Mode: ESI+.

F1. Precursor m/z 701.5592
+++ above 40% of base peak: 184.0722 [C5H15NO4P+] 542.4900 | ++ 10-40%: 206.1891 [C14H24N+] 560.4988 683.5152 | + below 10%: 189.1622 218.1921 260.2373 348.3253 514.4884 642.4615 699.3097
-> Level 3: SM 34:2;O2 | C39H77N2O6P | [M+H]+. Eluted at 5.7 min.

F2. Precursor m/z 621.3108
+++ above 40% of base peak: 621.3101 [C33H51O7P2+ (precursor)] | ++ 10-40%: 453.1226 [C21H27O7P2+] 509.1855 [C25H35O7P2+] 565.2484 [C29H43O7P2+ loss of C4H8] | + below 10%: 159.0800 205.0411 213.1637 215.1423 [C15H19O+] 223.0519 [C11H12O3P+] 241.0635 241.1956 243.1743 271.2053 [C19H27O+] 279.1151 297.1247 335.1777 377.0929 397.0596 [C17H19O7P2+] 433.1529 [C19H31O7P2+] 619.3343
-> C33H51O7P2+; most likely C33H50O7P2 as [M+H]+. No structure assigned. Class: Benzene and substituted derivatives. Eluted at 4.8 min.
Chance of each structure for C33H50O7P2 [M+H]+: CC(C)(C)c1ccc(OP2OCC3(CO2)COP(=O)(Oc2ccc(C(C)(C)C)cc2C(C)(C)C)OC3)c(C(C)(C)C)c1 (30%) | CC(C)(C)c1ccc(OP2(=O)OCC3(CO2)COP(=O)(c2ccc(C(C)(C)C)cc2C(C)(C)C)OC3)c(C(C)(C)C)c1 (in silico) (4%) | none of these (66%)

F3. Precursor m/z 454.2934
+++ above 40% of base peak: 313.2738 [C19H37O3+] 454.2930 [C21H45NO7P+ (precursor)] | ++ 10-40%: 436.2836 [C21H43NO6P+ loss of H2O] | + below 10%: 62.0620 95.0888 155.0067 198.0535 216.0600 239.2403 257.2479 282.2797 [C18H36NO+] 293.1717 312.2837 393.2384 [C19H38O6P+ loss of C2H7NO] 413.2651
-> Fragments are those of a lysophosphatidylethanolamine. Mass fits LPE 16:0, C21H44NO7P, as [M+H]+. Branching and the place of the chain on the backbone are not determined. Eluted at 1.8 min.

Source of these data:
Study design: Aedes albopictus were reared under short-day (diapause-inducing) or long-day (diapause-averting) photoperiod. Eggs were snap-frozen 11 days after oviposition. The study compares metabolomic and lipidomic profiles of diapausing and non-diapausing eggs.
Run type: pooled QC
Method: QTOF positive mode
Data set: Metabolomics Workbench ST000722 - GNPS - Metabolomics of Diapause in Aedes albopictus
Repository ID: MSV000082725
